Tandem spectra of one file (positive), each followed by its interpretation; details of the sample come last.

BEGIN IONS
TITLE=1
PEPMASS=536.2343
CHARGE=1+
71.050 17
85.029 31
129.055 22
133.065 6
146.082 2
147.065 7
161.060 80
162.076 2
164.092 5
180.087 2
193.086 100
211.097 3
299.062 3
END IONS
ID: Likely formula C23H34O13 ([M+NH4]+, ion C23H38NO13+). Retention time: 3.5 min.
Possible structures for C23H34O13 [M+NH4]+ (probability): 5% COc1cc(C=CCO)cc(OC)c1OC1OC(COC2OC(C)C(O)C(O)C2O)C(O)C(O)C1O; 5% COc1cc(C=CCOC2OC(CO)C(O)C(O)C2O)cc(OC)c1OC1OC(C)C(O)C(O)C1O (in silico); 3% COc1cc(C=CCOC2OC(C)C(O)C(O)C2O)cc(OC)c1OC1OC(CO)C(O)C(O)C1O (in silico); 87% not listed
Assigned peaks: 71.050 C4H7O+; 85.029 C4H5O2+; 129.055 C6H9O3+; 133.065 C9H9O+; 147.065 C6H11O4+; 161.060 C10H9O2+; 164.092 C6H14NO4+; 193.086 C11H13O3+

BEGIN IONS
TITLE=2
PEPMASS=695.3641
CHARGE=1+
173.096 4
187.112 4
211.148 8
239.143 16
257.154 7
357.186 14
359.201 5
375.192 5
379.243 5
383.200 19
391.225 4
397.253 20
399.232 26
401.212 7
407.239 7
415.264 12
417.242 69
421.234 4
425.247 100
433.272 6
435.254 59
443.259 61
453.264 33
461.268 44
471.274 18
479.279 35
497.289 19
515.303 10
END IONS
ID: No annotation. Retention time: 3.5 min.

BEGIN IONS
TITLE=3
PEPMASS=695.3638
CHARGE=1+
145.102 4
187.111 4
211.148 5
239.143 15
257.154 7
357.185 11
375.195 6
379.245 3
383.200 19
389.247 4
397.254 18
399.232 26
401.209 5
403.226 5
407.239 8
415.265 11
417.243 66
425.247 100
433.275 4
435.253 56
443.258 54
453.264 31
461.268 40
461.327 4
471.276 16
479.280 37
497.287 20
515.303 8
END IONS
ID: No annotation. Retention time: 3.7 min.

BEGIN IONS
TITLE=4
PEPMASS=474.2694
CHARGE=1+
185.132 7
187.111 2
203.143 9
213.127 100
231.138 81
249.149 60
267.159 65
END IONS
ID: Likely formula C23H36O9 ([M+NH4]+, ion C23H40NO9+). Retention time: 3.8 min.
Assigned peaks: 185.132 C14H17+; 203.143 C14H19O+; 213.127 C15H17O+; 231.138 C15H19O2+; 249.149 C15H21O3+; 267.159 C15H23O4+

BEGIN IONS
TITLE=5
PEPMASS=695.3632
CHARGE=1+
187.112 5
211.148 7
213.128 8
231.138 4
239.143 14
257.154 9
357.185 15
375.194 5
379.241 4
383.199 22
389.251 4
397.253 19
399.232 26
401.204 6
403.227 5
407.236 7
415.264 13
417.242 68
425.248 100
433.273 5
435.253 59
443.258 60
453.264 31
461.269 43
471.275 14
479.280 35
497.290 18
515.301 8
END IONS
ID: No confident match or formula. Retention time: 3.8 min.

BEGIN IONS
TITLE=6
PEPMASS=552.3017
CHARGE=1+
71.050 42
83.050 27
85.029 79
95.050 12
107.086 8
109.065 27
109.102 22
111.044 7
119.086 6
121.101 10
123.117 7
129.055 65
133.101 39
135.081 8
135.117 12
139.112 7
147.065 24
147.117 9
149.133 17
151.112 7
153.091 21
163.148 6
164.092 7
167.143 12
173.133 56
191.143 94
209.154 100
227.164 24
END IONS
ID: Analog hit: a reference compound | CC(C=CC1(O)C(C)CC(=O)CC1(C)C)OC1OC(COC2OCC(O)C(O)C2O)C(O)C(O)C1O | [M+NH4]+ | delta +14.0157 | +CH2. Likely C25H42O12, observed as [M+NH4]+. The scaffold is a hypothesis. Retention time: 3.9 min.
Assigned peaks: 71.050 C4H7O+; 83.050 C5H7O+; 85.029 C4H5O2+; 95.050 C6H7O+; 107.086 C8H11+; 109.065 C7H9O+; 109.102 C8H13+; 111.044 C6H7O2+; 121.101 C9H13+; 123.117 C9H15+; 129.055 C6H9O3+; 133.101 C10H13+; 135.081 C9H11O+; 135.117 C10H15+; 139.112 C9H15O+; 147.065 C6H11O4+; 147.117 C11H15+; 149.133 C11H17+; 151.112 C10H15O+; 153.091 C9H13O2+; 163.148 C12H19+; 173.133 C13H17+; 191.143 C13H19O+; 209.154 C13H21O2+

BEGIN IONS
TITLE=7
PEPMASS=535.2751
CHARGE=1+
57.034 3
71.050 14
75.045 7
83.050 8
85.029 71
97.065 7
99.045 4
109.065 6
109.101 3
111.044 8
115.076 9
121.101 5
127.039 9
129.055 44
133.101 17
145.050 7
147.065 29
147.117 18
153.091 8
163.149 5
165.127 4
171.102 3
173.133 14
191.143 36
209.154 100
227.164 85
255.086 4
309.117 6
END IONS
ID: Likely formula C25H42O12 ([M+H]+, ion C25H43O12+). Retention time: 3.9 min.
Assigned peaks: 71.050 C4H7O+; 75.045 C3H7O2+; 83.050 C5H7O+; 85.029 C4H5O2+; 97.065 C6H9O+; 109.065 C7H9O+; 111.044 C6H7O2+; 115.076 C6H11O2+; 121.101 C9H13+; 127.039 C6H7O3+; 129.055 C6H9O3+; 133.101 C10H13+; 145.050 C6H9O4+; 147.065 C6H11O4+; 147.117 C11H15+; 153.091 C9H13O2+; 163.149 C12H19+; 173.133 C13H17+; 191.143 C13H19O+; 209.154 C13H21O2+; 227.164 C13H23O3+; 255.086 C12H15O6+; 309.117 C12H21O9+

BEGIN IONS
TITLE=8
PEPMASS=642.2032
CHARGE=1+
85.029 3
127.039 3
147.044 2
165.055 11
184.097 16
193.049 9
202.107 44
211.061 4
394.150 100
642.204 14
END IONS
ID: Best ion formula, uncertain: C28H36NO16+. Retention time: 4.0 min.
Assigned peaks: 165.055 C9H9O3+; 184.097 C9H14NO3+; 193.049 C10H9O4+; 202.107 C9H16NO4+; 394.150 C19H24NO8+; 642.204 precursor

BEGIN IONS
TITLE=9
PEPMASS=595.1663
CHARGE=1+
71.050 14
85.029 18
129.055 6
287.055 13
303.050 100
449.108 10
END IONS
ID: Quercetin-3,7-O-alpha-L-dirhamnopyranoside, C27H30O15, [M+H]+, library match (level 2). SMILES CC1OC(Oc2cc(O)c3c(=O)c(OC4OC(C)C(O)C(O)C4O)c(-c4ccc(O)c(O)c4)oc3c2)C(O)C(O)C1O No standard was run, so an isomer is possible. (Phenylpropanoids and polyketides / Flavonoids). Retention time: 4.0 min.
Assigned peaks: 71.050 C4H7O+; 85.029 C4H5O2+; 129.055 C6H9O3+; 287.055 C15H11O6+; 303.050 C15H11O7+; 449.108 C21H21O11+

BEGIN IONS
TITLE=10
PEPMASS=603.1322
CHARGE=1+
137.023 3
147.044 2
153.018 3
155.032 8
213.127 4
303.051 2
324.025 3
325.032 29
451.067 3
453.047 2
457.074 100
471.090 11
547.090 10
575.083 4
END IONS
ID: Likely formula C26H28O15 ([M+Na]+, ion C26H28NaO15+). Likely class: Flavonoids. Retention time: 4.0 min.
Assigned peaks: 155.032 C5H8NaO4+; 325.032 C15H10NaO7+; 457.074 C20H18NaO11+; 471.090 C21H20NaO11+

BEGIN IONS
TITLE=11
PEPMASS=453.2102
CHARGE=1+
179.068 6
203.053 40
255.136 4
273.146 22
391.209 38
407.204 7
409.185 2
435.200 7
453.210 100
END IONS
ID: Ion formula C21H34NaO9+; adduct and structure open. Possibly formed in the source. Retention time: 4.1 min.
Assigned peaks: 179.068 C8H12NaO3+; 203.053 C6H12NaO6+; 255.136 C15H20NaO2+; 273.146 C15H22NaO3+; 391.209 C20H32NaO6+; 407.204 C20H32NaO7+; 435.200 C21H32NaO8+; 453.210 precursor

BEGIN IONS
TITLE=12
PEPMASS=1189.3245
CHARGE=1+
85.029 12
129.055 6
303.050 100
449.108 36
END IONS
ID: Ion formula C54H61O30+; adduct and structure open. Retention time: 4.2 min.
Assigned peaks: 85.029 C4H5O2+; 129.055 C6H9O3+; 303.050 C15H11O7+; 449.108 C21H21O11+

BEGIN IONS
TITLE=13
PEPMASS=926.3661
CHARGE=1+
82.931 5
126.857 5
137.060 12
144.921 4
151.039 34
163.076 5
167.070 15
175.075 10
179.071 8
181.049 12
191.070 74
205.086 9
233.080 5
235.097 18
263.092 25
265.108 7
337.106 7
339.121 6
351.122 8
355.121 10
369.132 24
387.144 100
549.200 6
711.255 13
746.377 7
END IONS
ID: Likely formula C43H56O21 ([M+NH4]+, ion C43H60NO21+). Retention time: 4.2 min.
Possible structures for C43H56O21 [M+NH4]+ (probability): 11% COc1cc(C(O)C(CO)Oc2c(OC)cc(C3OCC4C(c5ccc(OC6OC(CO)C(O)C(O)C6O)c(OC)c5)OCC34)cc2OC)ccc1OC1OC(CO)C(O)C(O)C1O; 89% not listed
Assigned peaks: 137.060 C8H9O2+; 151.039 C8H7O3+; 163.076 C10H11O2+; 167.070 C9H11O3+; 175.075 C11H11O2+; 179.071 C10H11O3+; 181.049 C9H9O4+; 191.070 C11H11O3+; 205.086 C12H13O3+; 233.080 C13H13O4+; 235.097 C13H15O4+; 263.092 C14H15O5+; 265.108 C14H17O5+; 337.106 C20H17O5+; 351.122 C21H19O5+; 369.132 C21H21O6+; 387.144 C21H23O7+; 711.255 C29H45NO19+•; 746.377 C39H56NO13+

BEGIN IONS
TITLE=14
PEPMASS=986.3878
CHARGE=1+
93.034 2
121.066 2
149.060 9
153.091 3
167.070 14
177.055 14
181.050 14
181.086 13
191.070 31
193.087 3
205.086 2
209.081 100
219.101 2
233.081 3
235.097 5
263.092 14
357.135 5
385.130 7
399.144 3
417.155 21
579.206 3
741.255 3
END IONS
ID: Likely formula C45H60O23 ([M+NH4]+, ion C45H64NO23+). Likely class: Lignan glycosides. Retention time: 4.3 min.
Assigned peaks: 149.060 C9H9O2+; 167.070 C9H11O3+; 177.055 C10H9O3+; 181.050 C9H9O4+; 181.086 C10H13O3+; 191.070 C11H11O3+; 209.081 C11H13O4+; 235.097 C13H15O4+; 263.092 C14H15O5+; 357.135 C20H21O6+; 385.130 C21H21O7+; 417.155 C22H25O8+

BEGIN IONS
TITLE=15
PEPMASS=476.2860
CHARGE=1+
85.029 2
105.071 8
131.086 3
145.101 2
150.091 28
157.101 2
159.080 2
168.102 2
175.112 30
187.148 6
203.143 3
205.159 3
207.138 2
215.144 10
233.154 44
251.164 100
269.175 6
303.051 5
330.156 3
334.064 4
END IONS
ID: Ion formula C23H42NO9+; adduct and structure open. Retention time: 4.3 min.
Assigned peaks: 105.071 C8H9+; 150.091 C9H12NO+; 175.112 C12H15O+; 187.148 C14H19+; 215.144 C15H19O+; 233.154 C15H21O2+; 251.164 C15H23O3+; 269.175 C15H25O4+

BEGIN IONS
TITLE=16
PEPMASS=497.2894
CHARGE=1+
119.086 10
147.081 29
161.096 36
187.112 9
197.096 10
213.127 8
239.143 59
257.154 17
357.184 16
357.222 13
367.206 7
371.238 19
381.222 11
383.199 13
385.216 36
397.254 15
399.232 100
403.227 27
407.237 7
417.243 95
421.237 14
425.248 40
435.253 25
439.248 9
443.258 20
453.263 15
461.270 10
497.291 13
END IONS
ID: Best ion formula, uncertain: C30H41O6+. Retention time: 4.4 min.
Assigned peaks: 119.086 C9H11+; 147.081 C10H11O+; 161.096 C11H13O+; 187.112 C13H15O+; 197.096 C14H13O+; 213.127 C15H17O+; 239.143 C17H19O+; 257.154 C17H21O2+; 367.206 C27H27O+; 371.238 C27H31O+; 381.222 C28H29O+; 383.199 C27H27O2+; 385.216 C27H29O2+; 397.254 C29H33O+; 399.232 C28H31O2+; 403.227 C27H31O3+; 407.237 C30H31O+; 417.243 C28H33O3+; 421.237 C27H33O4+; 425.248 C30H33O2+; 435.253 C28H35O4+; 439.248 C27H35O5+; 443.258 C30H35O3+; 453.263 C28H37O5+; 461.270 C30H37O4+; 497.291 precursor

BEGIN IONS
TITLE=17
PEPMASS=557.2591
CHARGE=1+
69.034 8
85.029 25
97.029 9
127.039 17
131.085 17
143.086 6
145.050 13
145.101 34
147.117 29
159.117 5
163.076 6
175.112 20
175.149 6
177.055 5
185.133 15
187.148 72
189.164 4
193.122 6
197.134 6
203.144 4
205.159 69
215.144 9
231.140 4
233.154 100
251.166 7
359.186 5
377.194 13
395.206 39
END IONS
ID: Ion formula C27H41O12+; adduct and structure open. Retention time: 4.4 min.
Assigned peaks: 69.034 C4H5O+; 85.029 C4H5O2+; 97.029 C5H5O2+; 127.039 C6H7O3+; 131.085 C10H11+; 143.086 C11H11+; 145.050 C6H9O4+; 145.101 C11H13+; 147.117 C11H15+; 159.117 C12H15+; 163.076 C10H11O2+; 175.112 C12H15O+; 175.149 C13H19+; 177.055 C10H9O3+; 185.133 C14H17+; 187.148 C14H19+; 189.164 C14H21+; 193.122 C12H17O2+; 197.134 C15H17+; 203.144 C14H19O+; 205.159 C14H21O+; 215.144 C15H19O+; 233.154 C15H21O2+; 251.166 C15H23O3+; 359.186 C21H27O5+; 395.206 C21H31O7+

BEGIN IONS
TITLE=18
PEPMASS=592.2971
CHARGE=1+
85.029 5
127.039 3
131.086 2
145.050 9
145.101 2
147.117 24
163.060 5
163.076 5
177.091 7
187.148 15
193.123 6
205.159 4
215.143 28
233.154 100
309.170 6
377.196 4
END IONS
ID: Likely formula C27H42O13 ([M+NH4]+, ion C27H46NO13+). Retention time: 4.5 min.
Assigned peaks: 85.029 C4H5O2+; 145.050 C6H9O4+; 147.117 C11H15+; 163.060 C6H11O5+; 163.076 C10H11O2+; 177.091 C11H13O2+; 187.148 C14H19+; 193.123 C12H17O2+; 205.159 C14H21O+; 215.143 C15H19O+; 233.154 C15H21O2+; 309.170 C17H25O5+

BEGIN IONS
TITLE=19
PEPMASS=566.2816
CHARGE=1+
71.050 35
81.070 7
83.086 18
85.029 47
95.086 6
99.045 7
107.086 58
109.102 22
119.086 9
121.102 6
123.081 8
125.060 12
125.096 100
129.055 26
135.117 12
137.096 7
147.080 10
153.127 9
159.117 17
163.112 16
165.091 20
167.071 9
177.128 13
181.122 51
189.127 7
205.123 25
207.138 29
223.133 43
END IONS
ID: Likely formula C25H40O13 ([M+NH4]+, ion C25H44NO13+). Retention time: 4.5 min.
Assigned peaks: 71.050 C4H7O+; 81.070 C6H9+; 83.086 C6H11+; 85.029 C4H5O2+; 95.086 C7H11+; 99.045 C5H7O2+; 107.086 C8H11+; 109.102 C8H13+; 119.086 C9H11+; 121.102 C9H13+; 123.081 C8H11O+; 125.060 C7H9O2+; 125.096 C8H13O+; 129.055 C6H9O3+; 135.117 C10H15+; 137.096 C9H13O+; 147.080 C10H11O+; 153.127 C10H17O+; 159.117 C12H15+; 163.112 C11H15O+; 165.091 C10H13O2+; 167.071 C9H11O3+; 177.128 C12H17O+; 181.122 C11H17O2+; 189.127 C13H17O+; 205.123 C13H17O2+; 207.138 C13H19O2+; 223.133 C13H19O3+

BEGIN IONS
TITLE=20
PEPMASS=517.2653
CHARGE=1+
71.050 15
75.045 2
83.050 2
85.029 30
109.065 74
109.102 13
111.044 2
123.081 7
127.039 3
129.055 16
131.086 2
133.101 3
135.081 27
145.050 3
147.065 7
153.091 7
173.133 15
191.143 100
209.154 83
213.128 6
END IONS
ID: Ion formula C25H41O11+; adduct and structure open. Likely class: Fatty Acyls. Retention time: 4.5 min.
Assigned peaks: 71.050 C4H7O+; 85.029 C4H5O2+; 109.065 C7H9O+; 109.102 C8H13+; 123.081 C8H11O+; 129.055 C6H9O3+; 135.081 C9H11O+; 147.065 C6H11O4+; 153.091 C9H13O2+; 173.133 C13H17+; 191.143 C13H19O+; 209.154 C13H21O2+; 213.128 C15H17O+

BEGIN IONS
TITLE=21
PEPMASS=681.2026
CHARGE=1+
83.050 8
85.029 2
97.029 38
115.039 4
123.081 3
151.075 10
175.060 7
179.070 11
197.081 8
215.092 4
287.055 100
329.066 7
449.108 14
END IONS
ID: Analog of kaempferol-3-O-hexoxyl-hexoside (O=c1c(OC2OC(COC3OC(CO)C(O)C(O)C3O)C(O)C(O)C2O)c(-c2ccc(O)cc2)oc2cc(O)cc(O)c12); mass difference +70.0419, +C4H6O. Ion C31H37O17+, neutral C31H36O17. Treat the relationship as a lead only. Retention time: 4.6 min.
Assigned peaks: 85.029 C4H5O2+; 97.029 C5H5O2+; 123.081 C8H11O+; 151.075 C9H11O2+; 179.070 C10H11O3+; 197.081 C10H13O4+; 215.092 C10H15O5+; 287.055 C15H11O6+; 449.108 C21H21O11+

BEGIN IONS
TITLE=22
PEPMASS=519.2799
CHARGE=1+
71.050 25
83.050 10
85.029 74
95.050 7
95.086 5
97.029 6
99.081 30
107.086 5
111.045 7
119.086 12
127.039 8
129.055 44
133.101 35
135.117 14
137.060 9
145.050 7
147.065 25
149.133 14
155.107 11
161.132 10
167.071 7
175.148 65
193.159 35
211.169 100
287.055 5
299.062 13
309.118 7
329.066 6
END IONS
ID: Likely formula C25H42O11 ([M+H]+, ion C25H43O11+). Retention time: 4.6 min.
Assigned peaks: 71.050 C4H7O+; 83.050 C5H7O+; 85.029 C4H5O2+; 95.050 C6H7O+; 95.086 C7H11+; 97.029 C5H5O2+; 99.081 C6H11O+; 107.086 C8H11+; 111.045 C6H7O2+; 119.086 C9H11+; 127.039 C6H7O3+; 129.055 C6H9O3+; 133.101 C10H13+; 135.117 C10H15+; 137.060 C8H9O2+; 145.050 C6H9O4+; 147.065 C6H11O4+; 149.133 C11H17+; 155.107 C9H15O2+; 161.132 C12H17+; 167.071 C9H11O3+; 175.148 C13H19+; 193.159 C13H21O+; 211.169 C13H23O2+; 299.062 C9H15O11+; 309.118 C12H21O9+

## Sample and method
Species: Arnoglossum plantagineum
MS platform: Orbitrap Fusion
Study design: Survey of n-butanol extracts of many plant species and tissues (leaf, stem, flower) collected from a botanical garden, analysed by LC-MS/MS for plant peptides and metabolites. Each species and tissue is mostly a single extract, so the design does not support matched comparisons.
Material: leaf
Setting: botanical garden, adult live plants
Dataset: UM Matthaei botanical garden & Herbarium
Keywords: Plant peptides
Accession: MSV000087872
